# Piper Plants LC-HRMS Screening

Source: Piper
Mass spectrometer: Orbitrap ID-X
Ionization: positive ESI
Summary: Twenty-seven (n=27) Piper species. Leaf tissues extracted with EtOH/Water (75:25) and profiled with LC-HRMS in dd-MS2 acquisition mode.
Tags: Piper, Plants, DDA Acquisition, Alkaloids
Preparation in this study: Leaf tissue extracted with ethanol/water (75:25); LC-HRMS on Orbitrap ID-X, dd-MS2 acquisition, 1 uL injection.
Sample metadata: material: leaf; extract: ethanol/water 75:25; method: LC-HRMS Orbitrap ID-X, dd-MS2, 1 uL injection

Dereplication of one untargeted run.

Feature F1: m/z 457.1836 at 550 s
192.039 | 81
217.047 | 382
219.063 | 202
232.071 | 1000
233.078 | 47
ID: Ion C23H30NaO8+, likely [M+Na]+ of C23H30O8; structure open. Estimated probability 0.98.
Peak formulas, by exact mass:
217.047: C10H10NaO4+
219.063: C10H12NaO4+
232.071: C11H13NaO4+•
233.078: C11H14NaO4+
Candidates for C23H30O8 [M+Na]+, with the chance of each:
0.14 C=CCc1cc(OC)c(OC(C)C(O)c2cc(OC)c(OC)c(OC)c2)c(OC)c1O (in silico)
0.86 not listed

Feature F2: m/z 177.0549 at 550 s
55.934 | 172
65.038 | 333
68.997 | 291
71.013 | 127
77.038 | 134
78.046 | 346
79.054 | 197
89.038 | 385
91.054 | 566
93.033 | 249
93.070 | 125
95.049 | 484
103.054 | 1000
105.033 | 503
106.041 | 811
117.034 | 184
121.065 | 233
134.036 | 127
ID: Composition C10H9O3+; not identified further. Possibly formed in the source. Estimated probability 1.00.
Peak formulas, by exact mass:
65.038: C5H5+
68.997: C3HO2+
71.013: C3H3O2+
77.038: C6H5+
78.046: C6H6+•
79.054: C6H7+
89.038: C7H5+
91.054: C7H7+
93.033: C6H5O+
93.070: C7H9+
95.049: C6H7O+
103.054: C8H7+
105.033: C7H5O+
106.041: C7H6O+•
117.034: C8H5O+
121.065: C8H9O+
134.036: C8H6O2+•

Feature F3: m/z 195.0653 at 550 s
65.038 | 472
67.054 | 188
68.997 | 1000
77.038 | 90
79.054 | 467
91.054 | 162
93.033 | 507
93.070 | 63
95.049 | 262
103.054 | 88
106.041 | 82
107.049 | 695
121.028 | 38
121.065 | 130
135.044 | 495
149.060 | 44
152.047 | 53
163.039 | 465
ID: Composition C10H11O4+; not identified further. Possibly formed in the source. Estimated probability 1.00.
Peak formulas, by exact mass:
65.038: C5H5+
67.054: C5H7+
68.997: C3HO2+
77.038: C6H5+
79.054: C6H7+
91.054: C7H7+
93.033: C6H5O+
93.070: C7H9+
95.049: C6H7O+
103.054: C8H7+
107.049: C7H7O+
121.065: C8H9O+
135.044: C8H7O2+
149.060: C9H9O2+
163.039: C9H7O3+

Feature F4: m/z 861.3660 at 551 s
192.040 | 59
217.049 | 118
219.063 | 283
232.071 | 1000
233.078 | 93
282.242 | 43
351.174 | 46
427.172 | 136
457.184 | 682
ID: Unknown.

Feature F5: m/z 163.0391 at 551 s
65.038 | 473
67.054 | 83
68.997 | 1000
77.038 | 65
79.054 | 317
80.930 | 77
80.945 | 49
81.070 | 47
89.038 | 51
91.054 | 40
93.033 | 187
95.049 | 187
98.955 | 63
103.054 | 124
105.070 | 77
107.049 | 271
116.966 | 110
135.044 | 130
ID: Composition C9H7O3+; not identified further. Estimated probability 1.00. May be an in-source fragment of F3.
Peak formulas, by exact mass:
65.038: C5H5+
68.997: C3HO2+
77.038: C6H5+
79.054: C6H7+
89.038: C7H5+
93.033: C6H5O+
107.049: C7H7O+
135.044: C8H7O2+

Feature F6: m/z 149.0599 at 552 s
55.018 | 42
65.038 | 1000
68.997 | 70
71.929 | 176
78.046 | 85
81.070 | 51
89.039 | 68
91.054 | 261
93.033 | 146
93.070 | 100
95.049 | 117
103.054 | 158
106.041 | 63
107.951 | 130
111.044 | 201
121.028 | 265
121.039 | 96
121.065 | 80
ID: Composition C9H9O2+; not identified further. Estimated probability 1.00.
Peak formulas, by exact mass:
55.018: C3H3O+
65.038: C5H5+
68.997: C3HO2+
89.039: C7H5+
91.054: C7H7+
93.033: C6H5O+
93.070: C7H9+
95.049: C6H7O+
103.054: C8H7+
111.044: C6H7O2+
121.028: C7H5O2+
121.065: C8H9O+

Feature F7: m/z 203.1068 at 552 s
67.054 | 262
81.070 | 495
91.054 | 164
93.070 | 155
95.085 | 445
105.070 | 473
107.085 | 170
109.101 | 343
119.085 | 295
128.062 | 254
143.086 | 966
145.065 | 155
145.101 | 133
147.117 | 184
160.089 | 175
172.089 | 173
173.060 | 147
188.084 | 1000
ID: Composition C13H15O2+; not identified further. Estimated probability 0.99.
Peak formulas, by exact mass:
67.054: C5H7+
81.070: C6H9+
91.054: C7H7+
93.070: C7H9+
95.085: C7H11+
105.070: C8H9+
107.085: C8H11+
119.085: C9H11+
128.062: C10H8+•
143.086: C11H11+
145.065: C10H9O+
145.101: C11H13+
147.117: C11H15+
160.089: C11H12O+•
172.089: C12H12O+•
173.060: C11H9O2+
188.084: C12H12O2+•

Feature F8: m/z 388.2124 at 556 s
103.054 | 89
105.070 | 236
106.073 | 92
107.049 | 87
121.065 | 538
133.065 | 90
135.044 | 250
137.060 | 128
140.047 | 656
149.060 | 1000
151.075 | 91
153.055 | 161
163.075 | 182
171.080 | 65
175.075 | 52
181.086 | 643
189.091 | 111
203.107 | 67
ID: Tentative composition C22H30NO5+. Estimated probability 0.86.
Peak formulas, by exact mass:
103.054: C8H7+
105.070: C8H9+
107.049: C7H7O+
121.065: C8H9O+
133.065: C9H9O+
135.044: C8H7O2+
137.060: C8H9O2+
140.047: C7H8O3+•
149.060: C9H9O2+
151.075: C9H11O2+
153.055: C8H9O3+
163.075: C10H11O2+
171.080: C12H11O+
175.075: C11H11O2+
181.086: C10H13O3+
189.091: C12H13O2+
203.107: C13H15O2+

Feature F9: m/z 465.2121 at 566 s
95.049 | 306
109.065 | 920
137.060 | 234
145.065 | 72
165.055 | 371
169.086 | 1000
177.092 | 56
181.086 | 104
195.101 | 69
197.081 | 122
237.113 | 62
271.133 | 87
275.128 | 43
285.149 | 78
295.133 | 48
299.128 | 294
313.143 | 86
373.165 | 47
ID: Ion C24H33O9+, likely [M+H]+ of C24H32O9; structure open. Estimated probability 0.82.
Peak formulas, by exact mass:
95.049: C6H7O+
109.065: C7H9O+
137.060: C8H9O2+
145.065: C10H9O+
165.055: C9H9O3+
169.086: C9H13O3+
177.092: C11H13O2+
181.086: C10H13O3+
195.101: C11H15O3+
197.081: C10H13O4+
237.113: C13H17O4+
271.133: C17H19O3+
275.128: C16H19O4+
285.149: C18H21O3+
299.128: C18H19O4+
313.143: C19H21O4+
373.165: C21H25O6+

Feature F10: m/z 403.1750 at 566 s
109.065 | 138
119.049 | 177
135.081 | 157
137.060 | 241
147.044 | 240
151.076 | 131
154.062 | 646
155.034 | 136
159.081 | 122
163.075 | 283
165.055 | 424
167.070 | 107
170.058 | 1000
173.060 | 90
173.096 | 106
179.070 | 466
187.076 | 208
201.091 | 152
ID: Ion C22H27O7+, likely [M+H]+ of C22H26O7; structure open. Estimated probability 0.81.
Peak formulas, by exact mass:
109.065: C7H9O+
119.049: C8H7O+
135.081: C9H11O+
137.060: C8H9O2+
147.044: C9H7O2+
151.076: C9H11O2+
154.062: C8H10O3+•
155.034: C7H7O4+
159.081: C11H11O+
163.075: C10H11O2+
165.055: C9H9O3+
167.070: C9H11O3+
170.058: C8H10O4+•
173.060: C11H9O2+
173.096: C12H13O+
179.070: C10H11O3+
187.076: C12H11O2+
201.091: C13H13O2+

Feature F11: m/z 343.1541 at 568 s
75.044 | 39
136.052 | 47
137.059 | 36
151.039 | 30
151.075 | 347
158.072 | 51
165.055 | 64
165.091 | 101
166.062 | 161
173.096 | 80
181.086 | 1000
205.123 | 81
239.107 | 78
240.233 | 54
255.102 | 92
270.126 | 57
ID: Composition C20H23O5+; not identified further. Estimated probability 0.99.
Peak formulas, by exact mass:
151.075: C9H11O2+
165.055: C9H9O3+
165.091: C10H13O2+
166.062: C9H10O3+•
173.096: C12H13O+
181.086: C10H13O3+
205.123: C13H17O2+
239.107: C16H15O2+
255.102: C16H15O3+

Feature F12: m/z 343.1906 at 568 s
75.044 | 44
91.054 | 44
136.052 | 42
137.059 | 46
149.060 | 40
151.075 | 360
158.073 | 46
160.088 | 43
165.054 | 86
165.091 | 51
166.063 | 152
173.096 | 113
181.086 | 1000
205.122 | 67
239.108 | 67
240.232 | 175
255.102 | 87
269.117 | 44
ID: Composition C21H27O4+; not identified further. Estimated probability 1.00.
Peak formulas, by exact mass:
75.044: C3H7O2+
91.054: C7H7+
137.059: C8H9O2+
149.060: C9H9O2+
151.075: C9H11O2+
165.054: C9H9O3+
165.091: C10H13O2+
166.063: C9H10O3+•
173.096: C12H13O+
181.086: C10H13O3+
205.122: C13H17O2+
255.102: C16H15O3+
269.117: C17H17O3+

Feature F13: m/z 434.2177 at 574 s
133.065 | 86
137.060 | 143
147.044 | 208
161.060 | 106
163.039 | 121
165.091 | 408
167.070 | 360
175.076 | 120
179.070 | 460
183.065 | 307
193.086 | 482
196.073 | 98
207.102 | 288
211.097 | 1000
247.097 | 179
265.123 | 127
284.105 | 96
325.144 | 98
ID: Ion C23H32NO7+, likely [M+NH4]+ of C23H28O7; structure open. Estimated probability 0.98.
Peak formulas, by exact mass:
133.065: C9H9O+
137.060: C8H9O2+
147.044: C9H7O2+
161.060: C10H9O2+
163.039: C9H7O3+
165.091: C10H13O2+
167.070: C9H11O3+
175.076: C11H11O2+
179.070: C10H11O3+
183.065: C9H11O4+
193.086: C11H13O3+
207.102: C12H15O3+
211.097: C11H15O4+
247.097: C14H15O4+
325.144: C20H21O4+
Candidates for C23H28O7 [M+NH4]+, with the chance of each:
0.06 C=CCC12C=C(OC)C(=O)C(OC)=C1OC(C)C2c1cc(OC)c(OC)c(OC)c1
0.04 C=CCC12C=C(OC)C(OC(C)=O)C(OC)(C1=O)C(c1ccc(O)c(OC)c1)C2C
0.03 C=CCC1(C(C)C(OC(C)=O)c2cc(OC)c3c(c2)OCO3)CC(OC)C=CC1=O
0.87 not listed

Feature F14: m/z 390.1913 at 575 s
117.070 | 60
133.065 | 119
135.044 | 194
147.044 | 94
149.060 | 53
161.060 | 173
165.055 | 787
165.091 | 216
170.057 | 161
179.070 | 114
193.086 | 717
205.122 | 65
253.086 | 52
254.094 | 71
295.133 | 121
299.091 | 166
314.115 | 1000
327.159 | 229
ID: Ion C21H28NO6+, likely [M+NH4]+ of C21H24O6; structure open. Estimated probability 0.99.
Peak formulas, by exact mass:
117.070: C9H9+
133.065: C9H9O+
135.044: C8H7O2+
147.044: C9H7O2+
149.060: C9H9O2+
161.060: C10H9O2+
165.055: C9H9O3+
165.091: C10H13O2+
170.057: C8H10O4+•
179.070: C10H11O3+
193.086: C11H13O3+
205.122: C13H17O2+
295.133: C19H19O3+
314.115: C18H18O5+•
327.159: C20H23O4+
Candidates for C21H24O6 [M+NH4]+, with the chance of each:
0.08 C=CCC12C=C(OC)C(=O)C(C(c3cc(OC)c4c(c3)OCO4)C1C)C2O
0.03 C=CCc1cc(OC)c(OC(C)C(O)c2ccc3c(c2)OCO3)c(OC)c1
0.89 not listed

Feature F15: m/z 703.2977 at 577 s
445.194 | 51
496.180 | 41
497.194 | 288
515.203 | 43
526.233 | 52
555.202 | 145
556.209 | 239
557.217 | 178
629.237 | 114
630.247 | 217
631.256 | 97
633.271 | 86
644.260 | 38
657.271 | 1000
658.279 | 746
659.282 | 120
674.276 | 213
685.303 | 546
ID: No confident match or formula.

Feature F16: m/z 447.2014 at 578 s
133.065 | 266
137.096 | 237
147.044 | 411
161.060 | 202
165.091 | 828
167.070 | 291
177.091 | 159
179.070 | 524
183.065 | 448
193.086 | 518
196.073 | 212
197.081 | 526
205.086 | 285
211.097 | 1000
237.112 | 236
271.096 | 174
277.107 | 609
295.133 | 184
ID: Tentative composition C24H31O8+. Estimated probability 0.86.
Peak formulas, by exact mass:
133.065: C9H9O+
137.096: C9H13O+
147.044: C9H7O2+
161.060: C10H9O2+
165.091: C10H13O2+
167.070: C9H11O3+
177.091: C11H13O2+
179.070: C10H11O3+
183.065: C9H11O4+
193.086: C11H13O3+
196.073: C10H12O4+•
197.081: C10H13O4+
205.086: C12H13O3+
211.097: C11H15O4+
237.112: C13H17O4+
271.096: C16H15O4+
277.107: C15H17O5+
295.133: C19H19O3+

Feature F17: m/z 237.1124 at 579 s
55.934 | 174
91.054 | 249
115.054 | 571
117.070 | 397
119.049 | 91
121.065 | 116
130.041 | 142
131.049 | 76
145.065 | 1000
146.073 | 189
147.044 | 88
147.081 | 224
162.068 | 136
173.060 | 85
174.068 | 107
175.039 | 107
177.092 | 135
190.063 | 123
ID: Composition C13H17O4+; not identified further. Estimated probability 0.99.
Peak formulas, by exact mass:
91.054: C7H7+
115.054: C9H7+
117.070: C9H9+
119.049: C8H7O+
121.065: C8H9O+
130.041: C9H6O+•
131.049: C9H7O+
145.065: C10H9O+
146.073: C10H10O+•
147.044: C9H7O2+
147.081: C10H11O+
162.068: C10H10O2+•
173.060: C11H9O2+
174.068: C11H10O2+•
175.039: C10H7O3+
177.092: C11H13O2+
190.063: C11H10O3+•

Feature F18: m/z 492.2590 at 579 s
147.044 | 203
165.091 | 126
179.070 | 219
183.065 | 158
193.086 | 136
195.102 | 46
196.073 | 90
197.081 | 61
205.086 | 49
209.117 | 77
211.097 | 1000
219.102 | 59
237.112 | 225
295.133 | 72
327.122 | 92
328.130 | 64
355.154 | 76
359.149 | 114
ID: Ion C26H38NO8+, likely [M+NH4]+ of C26H34O8; structure open. Estimated probability 0.93.
Peak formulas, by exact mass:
147.044: C9H7O2+
165.091: C10H13O2+
179.070: C10H11O3+
183.065: C9H11O4+
193.086: C11H13O3+
195.102: C11H15O3+
197.081: C10H13O4+
205.086: C12H13O3+
209.117: C12H17O3+
211.097: C11H15O4+
219.102: C13H15O3+
237.112: C13H17O4+
359.149: C20H23O6+

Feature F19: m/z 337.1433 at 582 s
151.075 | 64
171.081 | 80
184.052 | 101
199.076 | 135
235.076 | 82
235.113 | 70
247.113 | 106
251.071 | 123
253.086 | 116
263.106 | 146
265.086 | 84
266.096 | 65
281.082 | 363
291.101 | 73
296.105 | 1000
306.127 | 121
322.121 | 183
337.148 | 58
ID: Composition C21H21O4+; not identified further. Estimated probability 0.99.
Peak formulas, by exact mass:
151.075: C9H11O2+
171.081: C12H11O+
184.052: C12H8O2+•
199.076: C13H11O2+
251.071: C16H11O3+
253.086: C16H13O3+
263.106: C18H15O2+
265.086: C17H13O3+
281.082: C17H13O4+
291.101: C19H15O3+
296.105: C18H16O4+•

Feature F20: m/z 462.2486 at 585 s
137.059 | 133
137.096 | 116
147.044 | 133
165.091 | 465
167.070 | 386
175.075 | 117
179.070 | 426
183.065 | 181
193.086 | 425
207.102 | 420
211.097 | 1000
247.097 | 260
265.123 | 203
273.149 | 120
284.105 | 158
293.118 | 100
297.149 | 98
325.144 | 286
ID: Ion C25H36NO7+, likely [M+NH4]+ of C25H32O7; structure open. Estimated probability 0.94.
Peak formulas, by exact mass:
137.059: C8H9O2+
137.096: C9H13O+
147.044: C9H7O2+
165.091: C10H13O2+
167.070: C9H11O3+
175.075: C11H11O2+
179.070: C10H11O3+
183.065: C9H11O4+
193.086: C11H13O3+
207.102: C12H15O3+
211.097: C11H15O4+
247.097: C14H15O4+
273.149: C17H21O3+
284.105: C17H16O4+•
297.149: C19H21O3+

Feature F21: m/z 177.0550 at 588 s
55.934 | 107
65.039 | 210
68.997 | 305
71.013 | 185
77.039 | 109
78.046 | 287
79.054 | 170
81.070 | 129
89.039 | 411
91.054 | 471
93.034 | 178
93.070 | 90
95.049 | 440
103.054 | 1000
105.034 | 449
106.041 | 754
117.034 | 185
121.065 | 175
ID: Composition C10H9O3+; not identified further. Possibly formed in the source. Estimated probability 1.00.
Peak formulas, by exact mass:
65.039: C5H5+
68.997: C3HO2+
71.013: C3H3O2+
77.039: C6H5+
78.046: C6H6+•
79.054: C6H7+
89.039: C7H5+
91.054: C7H7+
93.034: C6H5O+
93.070: C7H9+
95.049: C6H7O+
103.054: C8H7+
105.034: C7H5O+
106.041: C7H6O+•
117.034: C8H5O+
121.065: C8H9O+

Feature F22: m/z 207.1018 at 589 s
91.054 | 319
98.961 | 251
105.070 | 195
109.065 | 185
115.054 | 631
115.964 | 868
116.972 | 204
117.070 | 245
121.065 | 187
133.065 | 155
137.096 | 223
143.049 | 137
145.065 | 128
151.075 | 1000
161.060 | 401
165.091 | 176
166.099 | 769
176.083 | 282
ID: Composition C12H15O3+; not identified further. Estimated probability 0.99.
Peak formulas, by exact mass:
91.054: C7H7+
105.070: C8H9+
109.065: C7H9O+
115.054: C9H7+
117.070: C9H9+
121.065: C8H9O+
133.065: C9H9O+
137.096: C9H13O+
143.049: C10H7O+
145.065: C10H9O+
151.075: C9H11O2+
161.060: C10H9O2+
165.091: C10H13O2+
166.099: C10H14O2+•
176.083: C11H12O2+•

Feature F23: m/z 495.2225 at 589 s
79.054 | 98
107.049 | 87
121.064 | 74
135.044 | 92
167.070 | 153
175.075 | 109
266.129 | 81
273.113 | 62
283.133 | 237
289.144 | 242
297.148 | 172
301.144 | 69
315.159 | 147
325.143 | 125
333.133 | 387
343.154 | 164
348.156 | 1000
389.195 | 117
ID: Tentative composition C25H35O10+. Estimated probability 0.57.
Peak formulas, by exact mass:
79.054: C6H7+
107.049: C7H7O+
121.064: C8H9O+
135.044: C8H7O2+
167.070: C9H11O3+
175.075: C11H11O2+
273.113: C16H17O4+
283.133: C18H19O3+
289.144: C17H21O4+
297.148: C19H21O3+
301.144: C18H21O4+
315.159: C19H23O4+
333.133: C18H21O6+
343.154: C20H23O5+
348.156: C19H24O6+•
389.195: C22H29O6+

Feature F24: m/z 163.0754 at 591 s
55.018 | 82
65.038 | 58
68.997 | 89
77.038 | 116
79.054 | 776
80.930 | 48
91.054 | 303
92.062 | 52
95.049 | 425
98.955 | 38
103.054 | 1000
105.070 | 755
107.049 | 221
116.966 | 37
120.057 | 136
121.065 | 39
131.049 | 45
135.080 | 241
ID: Composition C10H11O2+; not identified further. Estimated probability 1.00.
Peak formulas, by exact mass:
55.018: C3H3O+
65.038: C5H5+
68.997: C3HO2+
77.038: C6H5+
79.054: C6H7+
91.054: C7H7+
95.049: C6H7O+
103.054: C8H7+
105.070: C8H9+
107.049: C7H7O+
120.057: C8H8O+•
131.049: C9H7O+
135.080: C9H11O+

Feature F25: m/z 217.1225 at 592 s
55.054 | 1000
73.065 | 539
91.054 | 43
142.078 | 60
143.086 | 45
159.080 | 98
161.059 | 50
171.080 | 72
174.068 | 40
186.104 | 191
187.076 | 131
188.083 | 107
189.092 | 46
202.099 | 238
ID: Composition C14H17O2+; not identified further. Estimated probability 0.99.
Peak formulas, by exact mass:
55.054: C4H7+
73.065: C4H9O+
91.054: C7H7+
143.086: C11H11+
159.080: C11H11O+
161.059: C10H9O2+
171.080: C12H11O+
186.104: C13H14O+•
187.076: C12H11O2+
188.083: C12H12O2+•
189.092: C12H13O2+
202.099: C13H14O2+•

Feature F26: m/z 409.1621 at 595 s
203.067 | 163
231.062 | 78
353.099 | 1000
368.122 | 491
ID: Composition C22H26NaO6+; not identified further. Estimated probability 0.91.
Peak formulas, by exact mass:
203.067: C10H12NaO3+
231.062: C11H12NaO4+
353.099: C18H18NaO6+
368.122: C19H21NaO6+•
Candidates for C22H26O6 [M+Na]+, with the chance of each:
0.37 C=CCC12C=C(OC)C(=O)C(C1=O)C(c1cc(OC)c(OC)c(OC)c1)C2C
0.05 C=CCC1(OC)C=C2C(=CC1=O)OC(c1cc(OC)c(OC)c(OC)c1)C2C
0.58 not listed

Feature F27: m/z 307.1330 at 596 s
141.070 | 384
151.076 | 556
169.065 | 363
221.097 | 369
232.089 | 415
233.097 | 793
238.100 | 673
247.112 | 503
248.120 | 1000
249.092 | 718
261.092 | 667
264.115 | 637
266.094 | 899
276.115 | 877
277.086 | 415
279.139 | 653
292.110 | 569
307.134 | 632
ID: Composition C20H19O3+; not identified further. Estimated probability 0.99.
Peak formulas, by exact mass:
141.070: C11H9+
151.076: C9H11O2+
169.065: C12H9O+
221.097: C16H13O+
232.089: C17H12O+•
233.097: C17H13O+
238.100: C16H14O2+•
247.112: C18H15O+
248.120: C18H16O+•
264.115: C18H16O2+•
266.094: C17H14O3+•
276.115: C19H16O2+•
277.086: C18H13O3+
279.139: C19H19O2+
307.134: C20H19O3+ precursor

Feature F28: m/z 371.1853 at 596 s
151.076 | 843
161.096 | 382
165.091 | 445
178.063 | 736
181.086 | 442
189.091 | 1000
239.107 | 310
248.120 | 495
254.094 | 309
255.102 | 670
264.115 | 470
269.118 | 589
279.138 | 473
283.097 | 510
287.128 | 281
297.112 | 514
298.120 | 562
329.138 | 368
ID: Composition C22H27O5+; not identified further. Estimated probability 0.99.
Peak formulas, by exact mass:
151.076: C9H11O2+
161.096: C11H13O+
165.091: C10H13O2+
178.063: C10H10O3+•
181.086: C10H13O3+
189.091: C12H13O2+
239.107: C16H15O2+
248.120: C18H16O+•
254.094: C16H14O3+•
255.102: C16H15O3+
264.115: C18H16O2+•
269.118: C17H17O3+
279.138: C19H19O2+
283.097: C17H15O4+
287.128: C17H19O4+
297.112: C18H17O4+
298.120: C18H18O4+•
329.138: C19H21O5+

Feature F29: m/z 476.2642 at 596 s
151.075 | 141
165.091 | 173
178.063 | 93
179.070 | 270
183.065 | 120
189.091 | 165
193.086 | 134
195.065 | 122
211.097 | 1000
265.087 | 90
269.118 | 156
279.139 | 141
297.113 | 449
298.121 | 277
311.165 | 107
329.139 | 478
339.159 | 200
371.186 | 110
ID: Ion C26H38NO7+, likely [M+NH4]+ of C26H34O7; structure open. Estimated probability 0.97.
Peak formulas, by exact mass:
151.075: C9H11O2+
165.091: C10H13O2+
179.070: C10H11O3+
183.065: C9H11O4+
189.091: C12H13O2+
193.086: C11H13O3+
195.065: C10H11O4+
211.097: C11H15O4+
269.118: C17H17O3+
311.165: C20H23O3+
329.139: C19H21O5+
371.186: C22H27O5+
